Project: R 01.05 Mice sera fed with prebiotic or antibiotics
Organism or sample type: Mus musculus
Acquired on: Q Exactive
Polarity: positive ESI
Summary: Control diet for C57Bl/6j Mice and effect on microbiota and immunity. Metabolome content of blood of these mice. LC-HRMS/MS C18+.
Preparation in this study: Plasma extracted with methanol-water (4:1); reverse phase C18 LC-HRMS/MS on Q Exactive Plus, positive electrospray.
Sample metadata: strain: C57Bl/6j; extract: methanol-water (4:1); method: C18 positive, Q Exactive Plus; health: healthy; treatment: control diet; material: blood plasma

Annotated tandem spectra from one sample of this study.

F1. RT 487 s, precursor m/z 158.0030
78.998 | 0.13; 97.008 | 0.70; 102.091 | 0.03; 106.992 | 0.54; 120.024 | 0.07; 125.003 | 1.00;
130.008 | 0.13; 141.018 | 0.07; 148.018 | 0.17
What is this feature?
No annotation.

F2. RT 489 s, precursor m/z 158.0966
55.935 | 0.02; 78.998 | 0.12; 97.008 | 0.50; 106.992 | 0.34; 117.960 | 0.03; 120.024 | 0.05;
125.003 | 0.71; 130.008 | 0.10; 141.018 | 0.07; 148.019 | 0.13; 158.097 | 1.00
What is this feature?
No annotation.

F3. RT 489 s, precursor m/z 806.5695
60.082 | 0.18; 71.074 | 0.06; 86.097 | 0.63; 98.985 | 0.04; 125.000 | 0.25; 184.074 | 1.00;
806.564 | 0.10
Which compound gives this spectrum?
Lipid: PC 38:6 (C46H80NO8P, [M+H]+).
Peak formulas, by exact mass: 60.082 C3H10N+; 86.097 C5H12N+; 125.000 C2H6O4P+; 184.074 C5H15NO4P+; 806.564 C46H81NO8P+ precursor

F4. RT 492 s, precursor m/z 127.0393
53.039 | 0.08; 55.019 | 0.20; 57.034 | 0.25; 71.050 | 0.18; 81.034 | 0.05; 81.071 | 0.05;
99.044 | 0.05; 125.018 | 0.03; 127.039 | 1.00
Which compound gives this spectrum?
Composition C6H7O3+; not identified further. (p = 1.00).
Peak formulas, by exact mass: 53.039 C4H5+ loss of C2H2O3; 55.019 C3H3O+ loss of C3H4O2; 57.034 C3H5O+ loss of C3H2O2; 71.050 C4H7O+ loss of C2O2; 81.034 C5H5O+ loss of CH2O2; 99.044 C5H7O2+ loss of CO; 127.039 C6H7O3+ precursor

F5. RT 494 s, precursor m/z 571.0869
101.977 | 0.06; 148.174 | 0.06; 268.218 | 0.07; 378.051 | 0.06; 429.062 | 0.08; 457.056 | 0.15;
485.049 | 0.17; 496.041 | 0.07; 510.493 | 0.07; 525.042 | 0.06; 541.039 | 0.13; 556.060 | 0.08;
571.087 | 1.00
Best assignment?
No confident match or formula.

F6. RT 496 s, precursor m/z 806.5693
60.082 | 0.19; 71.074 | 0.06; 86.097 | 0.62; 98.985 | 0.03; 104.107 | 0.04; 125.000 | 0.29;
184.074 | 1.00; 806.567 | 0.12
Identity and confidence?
phosphatidylcholine; PC 38:6; C46H80NO8P; [M+H]+.
Peak formulas, by exact mass: 60.082 C3H10N+; 86.097 C5H12N+; 125.000 C2H6O4P+; 184.074 C5H15NO4P+; 806.567 C46H81NO8P+ precursor

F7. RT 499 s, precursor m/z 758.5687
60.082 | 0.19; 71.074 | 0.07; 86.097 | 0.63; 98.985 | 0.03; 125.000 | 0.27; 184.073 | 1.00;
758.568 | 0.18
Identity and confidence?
Lipid: PC 34:2 (C42H80NO8P, [M+H]+).
Peak formulas, by exact mass: 60.082 C3H10N+; 86.097 C5H12N+; 125.000 C2H6O4P+; 184.073 C5H15NO4P+; 758.568 C42H81NO8P+ precursor

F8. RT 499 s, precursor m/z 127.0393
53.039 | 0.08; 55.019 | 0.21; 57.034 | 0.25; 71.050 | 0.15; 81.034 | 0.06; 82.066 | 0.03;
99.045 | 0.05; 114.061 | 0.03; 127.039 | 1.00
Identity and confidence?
Composition C6H7O3+; not identified further. Likely class: Pyrans. (p = 1.00).
Peak formulas, by exact mass: 53.039 C4H5+ loss of C2H2O3; 55.019 C3H3O+ loss of C3H4O2; 57.034 C3H5O+ loss of C3H2O2; 71.050 C4H7O+ loss of C2O2; 81.034 C5H5O+ loss of CH2O2; 99.045 C5H7O2+ loss of CO; 127.039 C6H7O3+ precursor

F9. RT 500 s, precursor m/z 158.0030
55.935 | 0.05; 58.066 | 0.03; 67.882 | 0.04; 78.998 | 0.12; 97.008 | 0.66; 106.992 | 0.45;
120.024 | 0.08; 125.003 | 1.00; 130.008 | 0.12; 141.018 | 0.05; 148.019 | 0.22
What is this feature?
Not annotated.

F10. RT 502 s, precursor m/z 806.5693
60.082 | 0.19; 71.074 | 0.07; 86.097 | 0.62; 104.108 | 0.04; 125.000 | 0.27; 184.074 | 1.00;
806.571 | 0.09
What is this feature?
Lipid: PC 38:6 (C46H80NO8P, [M+H]+).
Peak formulas, by exact mass: 60.082 C3H10N+; 86.097 C5H12N+; 125.000 C2H6O4P+; 184.074 C5H15NO4P+; 806.571 C46H81NO8P+ precursor

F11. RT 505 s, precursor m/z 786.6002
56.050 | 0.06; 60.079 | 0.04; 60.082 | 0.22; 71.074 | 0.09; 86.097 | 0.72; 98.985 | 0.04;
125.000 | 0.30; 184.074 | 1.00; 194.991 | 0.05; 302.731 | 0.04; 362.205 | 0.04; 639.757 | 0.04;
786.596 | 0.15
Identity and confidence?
PC 36:2, C44H84NO8P, [M+H]+; phosphatidylcholine by its class-specific fragments.
Peak formulas, by exact mass: 56.050 C3H6N+; 60.082 C3H10N+; 86.097 C5H12N+; 125.000 C2H6O4P+; 184.074 C5H15NO4P+; 786.596 C44H85NO8P+ precursor

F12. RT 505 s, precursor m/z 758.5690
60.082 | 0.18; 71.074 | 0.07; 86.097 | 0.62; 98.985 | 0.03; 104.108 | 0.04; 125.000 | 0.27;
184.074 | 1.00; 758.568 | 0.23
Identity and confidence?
phosphatidylcholine; PC 34:2; C42H80NO8P; [M+H]+. Only the total of carbons and double bonds is known.
Peak formulas, by exact mass: 60.082 C3H10N+; 86.097 C5H12N+; 125.000 C2H6O4P+; 184.074 C5H15NO4P+; 758.568 C42H81NO8P+ precursor
